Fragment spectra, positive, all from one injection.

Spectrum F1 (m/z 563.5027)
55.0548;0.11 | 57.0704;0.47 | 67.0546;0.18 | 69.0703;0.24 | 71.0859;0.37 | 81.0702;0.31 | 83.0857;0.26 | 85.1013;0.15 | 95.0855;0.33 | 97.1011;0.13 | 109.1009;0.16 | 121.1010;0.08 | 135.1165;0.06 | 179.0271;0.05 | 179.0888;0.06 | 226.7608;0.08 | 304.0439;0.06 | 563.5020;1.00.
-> C36H67O4+; most likely C36H68O5 as [M+H-H2O]+. No structure assigned. Confidence 0.92. RT 1049 s.
Peak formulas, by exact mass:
563.5020 = precursor
135.1165 = C10H15+
121.1010 = C9H13+
109.1009 = C8H13+
97.1011 = C7H13+
95.0855 = C7H11+
85.1013 = C6H13+
83.0857 = C6H11+
81.0702 = C6H9+
71.0859 = C5H11+
69.0703 = C5H9+
67.0546 = C5H7+
57.0704 = C4H9+
55.0548 = C4H7+

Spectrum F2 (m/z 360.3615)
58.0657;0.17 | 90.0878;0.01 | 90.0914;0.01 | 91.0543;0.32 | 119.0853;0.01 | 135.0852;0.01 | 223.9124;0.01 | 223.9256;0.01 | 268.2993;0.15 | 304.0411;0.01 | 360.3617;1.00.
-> [M]+ of C25H46N: Cetalkonium, CCCCCCCCCCCCCCCC[N+](C)(C)Cc1ccccc1, or an isomer much like it. Confidence 0.97. RT 1060 s.
Possible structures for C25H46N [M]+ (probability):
Cetalkonium, CCCCCCCCCCCCCCCC[N+](C)(C)Cc1ccccc1: 0.97
not listed: 0.03
Peak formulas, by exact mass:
360.3617 = precursor
268.2993 = C18H38N+
91.0543 = C7H7+
58.0657 = C3H8N+

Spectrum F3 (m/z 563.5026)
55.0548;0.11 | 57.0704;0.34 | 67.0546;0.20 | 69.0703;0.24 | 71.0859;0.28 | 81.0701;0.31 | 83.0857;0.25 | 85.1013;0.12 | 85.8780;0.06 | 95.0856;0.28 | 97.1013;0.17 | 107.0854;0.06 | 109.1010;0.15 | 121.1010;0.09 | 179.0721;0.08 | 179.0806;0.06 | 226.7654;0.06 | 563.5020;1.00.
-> C36H67O4+; most likely C36H68O5 as [M+H-H2O]+. No structure assigned. Confidence 0.92. RT 1055 s.
Peak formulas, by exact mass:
563.5020 = precursor
121.1010 = C9H13+
109.1010 = C8H13+
107.0854 = C8H11+
97.1013 = C7H13+
95.0856 = C7H11+
85.1013 = C6H13+
83.0857 = C6H11+
81.0701 = C6H9+
71.0859 = C5H11+
69.0703 = C5H9+
67.0546 = C5H7+
57.0704 = C4H9+
55.0548 = C4H7+

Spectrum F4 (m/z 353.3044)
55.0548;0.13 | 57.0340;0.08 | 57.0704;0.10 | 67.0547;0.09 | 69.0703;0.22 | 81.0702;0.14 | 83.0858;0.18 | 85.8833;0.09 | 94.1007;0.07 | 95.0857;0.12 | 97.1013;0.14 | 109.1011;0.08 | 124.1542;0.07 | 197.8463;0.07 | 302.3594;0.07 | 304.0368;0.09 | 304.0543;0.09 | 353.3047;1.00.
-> Composition C22H41O3+; not identified further. Confidence 0.97. RT 1046 s.
Possible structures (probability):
8,9,13-trihydroxydocosanoic acid, CCCCCCCCCC(O)CCCC(O)C(O)CCCCCCC(=O)O as [M+H-2H2O]+: 0.24
Docosanedioate, O=C(O)CCCCCCCCCCCCCCCCCCCCC(=O)O as [M+H-H2O]+: 0.15
not listed: 0.61
Peak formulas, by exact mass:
353.3047 = precursor
109.1011 = C8H13+
97.1013 = C7H13+
95.0857 = C7H11+
83.0858 = C6H11+
81.0702 = C6H9+
69.0703 = C5H9+
67.0547 = C5H7+
57.0704 = C4H9+
57.0340 = C3H5O+
55.0548 = C4H7+

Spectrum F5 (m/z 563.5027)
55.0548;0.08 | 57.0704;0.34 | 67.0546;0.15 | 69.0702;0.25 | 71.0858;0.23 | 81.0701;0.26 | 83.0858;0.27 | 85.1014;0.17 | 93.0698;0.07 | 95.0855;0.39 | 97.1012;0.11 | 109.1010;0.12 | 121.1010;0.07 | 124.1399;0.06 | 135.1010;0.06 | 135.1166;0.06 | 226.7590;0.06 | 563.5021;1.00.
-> C36H67O4+; most likely C36H68O5 as [M+H-H2O]+. No structure assigned. Confidence 0.93. RT 1047 s.
Peak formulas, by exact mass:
563.5021 = precursor
135.1166 = C10H15+
135.1010 = C6H15O3+
121.1010 = C9H13+
109.1010 = C8H13+
97.1012 = C7H13+
95.0855 = C7H11+
93.0698 = C7H9+
85.1014 = C6H13+
83.0858 = C6H11+
81.0701 = C6H9+
71.0858 = C5H11+
69.0702 = C5H9+
67.0546 = C5H7+
57.0704 = C4H9+
55.0548 = C4H7+

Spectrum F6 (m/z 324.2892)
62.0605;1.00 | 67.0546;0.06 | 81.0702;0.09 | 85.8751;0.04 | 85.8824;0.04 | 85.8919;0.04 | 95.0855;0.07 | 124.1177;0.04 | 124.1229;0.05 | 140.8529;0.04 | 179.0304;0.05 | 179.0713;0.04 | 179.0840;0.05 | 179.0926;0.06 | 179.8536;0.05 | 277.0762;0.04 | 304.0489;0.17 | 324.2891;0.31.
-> NAE 18:2, C20H37NO2, [M+H]+; N-acylethanolamine by its class-specific fragments. RT 1048 s.
Peak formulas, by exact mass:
324.2891 = precursor
95.0855 = C7H11+
81.0702 = C6H9+
67.0546 = C5H7+
62.0605 = C2H8NO+

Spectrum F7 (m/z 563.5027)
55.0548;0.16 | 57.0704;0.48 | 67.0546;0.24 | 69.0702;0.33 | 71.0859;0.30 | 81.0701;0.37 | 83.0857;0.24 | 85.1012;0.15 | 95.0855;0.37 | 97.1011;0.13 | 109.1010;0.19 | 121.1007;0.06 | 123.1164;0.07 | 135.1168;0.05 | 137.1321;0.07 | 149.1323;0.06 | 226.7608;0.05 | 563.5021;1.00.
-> C36H67O4+; most likely C36H68O5 as [M+H-H2O]+. No structure assigned. Likely class: Glycerolipids. Confidence 0.93. RT 1053 s.
Peak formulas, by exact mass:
563.5021 = precursor
149.1323 = C11H17+
137.1321 = C10H17+
135.1168 = C10H15+
123.1164 = C9H15+
121.1007 = C9H13+
109.1010 = C8H13+
97.1011 = C7H13+
95.0855 = C7H11+
85.1012 = C6H13+
83.0857 = C6H11+
81.0701 = C6H9+
71.0859 = C5H11+
69.0702 = C5H9+
67.0546 = C5H7+
57.0704 = C4H9+
55.0548 = C4H7+

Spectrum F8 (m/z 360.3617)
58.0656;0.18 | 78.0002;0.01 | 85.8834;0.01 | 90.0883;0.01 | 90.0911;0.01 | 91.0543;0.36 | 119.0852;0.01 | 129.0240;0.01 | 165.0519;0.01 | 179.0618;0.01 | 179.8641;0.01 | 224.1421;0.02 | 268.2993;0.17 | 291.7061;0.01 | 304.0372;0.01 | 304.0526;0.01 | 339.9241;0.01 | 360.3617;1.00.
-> [M]+ of C25H46N: Cetalkonium, CCCCCCCCCCCCCCCC[N+](C)(C)Cc1ccccc1, or an isomer much like it. Likely class: Benzene and substituted derivatives. Confidence 0.96. RT 1058 s.
Possible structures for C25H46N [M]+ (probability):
Cetalkonium, CCCCCCCCCCCCCCCC[N+](C)(C)Cc1ccccc1: 0.96
not listed: 0.04
Peak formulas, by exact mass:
360.3617 = precursor
268.2993 = C18H38N+
91.0543 = C7H7+
58.0656 = C3H8N+

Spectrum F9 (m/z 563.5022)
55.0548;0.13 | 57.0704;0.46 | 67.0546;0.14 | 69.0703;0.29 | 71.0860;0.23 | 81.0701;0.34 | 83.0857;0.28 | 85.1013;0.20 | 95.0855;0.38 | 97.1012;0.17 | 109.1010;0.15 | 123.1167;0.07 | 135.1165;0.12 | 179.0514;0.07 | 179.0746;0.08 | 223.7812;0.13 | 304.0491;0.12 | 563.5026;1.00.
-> C36H67O4+; most likely C36H68O5 as [M+H-H2O]+. No structure assigned. Confidence 0.91. RT 1059 s.
Peak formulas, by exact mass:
563.5026 = precursor
135.1165 = C10H15+
123.1167 = C9H15+
109.1010 = C8H13+
97.1012 = C7H13+
95.0855 = C7H11+
85.1013 = C6H13+
83.0857 = C6H11+
81.0701 = C6H9+
71.0860 = C5H11+
69.0703 = C5H9+
67.0546 = C5H7+
57.0704 = C4H9+
55.0548 = C4H7+

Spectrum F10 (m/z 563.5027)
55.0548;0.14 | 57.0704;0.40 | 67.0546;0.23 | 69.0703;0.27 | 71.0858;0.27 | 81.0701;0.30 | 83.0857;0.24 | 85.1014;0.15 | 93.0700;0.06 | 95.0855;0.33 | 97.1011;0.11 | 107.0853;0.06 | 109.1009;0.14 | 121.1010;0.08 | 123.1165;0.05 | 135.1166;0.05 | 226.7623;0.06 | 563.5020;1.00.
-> C36H67O4+; most likely C36H68O5 as [M+H-H2O]+. No structure assigned. Likely class: Glycerolipids. Confidence 0.94. RT 1051 s.
Peak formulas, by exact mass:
563.5020 = precursor
135.1166 = C10H15+
123.1165 = C9H15+
121.1010 = C9H13+
109.1009 = C8H13+
107.0853 = C8H11+
97.1011 = C7H13+
95.0855 = C7H11+
93.0700 = C7H9+
85.1014 = C6H13+
83.0857 = C6H11+
81.0701 = C6H9+
71.0858 = C5H11+
69.0703 = C5H9+
67.0546 = C5H7+
57.0704 = C4H9+
55.0548 = C4H7+

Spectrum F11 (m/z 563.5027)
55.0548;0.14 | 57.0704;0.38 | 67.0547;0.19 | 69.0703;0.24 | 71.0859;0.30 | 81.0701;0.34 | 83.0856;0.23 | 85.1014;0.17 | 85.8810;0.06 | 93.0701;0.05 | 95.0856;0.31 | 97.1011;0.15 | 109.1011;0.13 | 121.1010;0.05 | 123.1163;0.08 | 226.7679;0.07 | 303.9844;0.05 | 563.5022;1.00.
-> C36H67O4+; most likely C36H68O5 as [M+H-H2O]+. No structure assigned. Confidence 0.93. RT 1057 s.
Peak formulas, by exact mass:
563.5022 = precursor
123.1163 = C9H15+
121.1010 = C9H13+
109.1011 = C8H13+
97.1011 = C7H13+
95.0856 = C7H11+
93.0701 = C7H9+
85.1014 = C6H13+
83.0856 = C6H11+
81.0701 = C6H9+
71.0859 = C5H11+
69.0703 = C5H9+
67.0547 = C5H7+
57.0704 = C4H9+
55.0548 = C4H7+

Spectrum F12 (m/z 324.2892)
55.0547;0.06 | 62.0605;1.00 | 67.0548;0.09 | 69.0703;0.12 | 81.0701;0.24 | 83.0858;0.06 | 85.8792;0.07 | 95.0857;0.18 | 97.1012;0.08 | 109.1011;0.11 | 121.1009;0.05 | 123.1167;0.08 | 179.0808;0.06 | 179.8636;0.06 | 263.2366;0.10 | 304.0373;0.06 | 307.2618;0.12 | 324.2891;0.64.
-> Level 3: NAE 18:2 | C20H37NO2 | [M+H]+. RT 1050 s.
Peak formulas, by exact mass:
324.2891 = precursor
307.2618 = C20H35O2+
263.2366 = C18H31O+
123.1167 = C9H15+
121.1009 = C9H13+
109.1011 = C8H13+
97.1012 = C7H13+
95.0857 = C7H11+
83.0858 = C6H11+
81.0701 = C6H9+
69.0703 = C5H9+
67.0548 = C5H7+
62.0605 = C2H8NO+
55.0547 = C4H7+

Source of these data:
Run details: run type: pooled QC; method: positive ionization, MS/MS, C18 HPLC-HRMS
Dataset: Comparative metabolomics with Metaboseek reveals functions of peroxisomal alpha-oxidation in C. elegans
MassIVE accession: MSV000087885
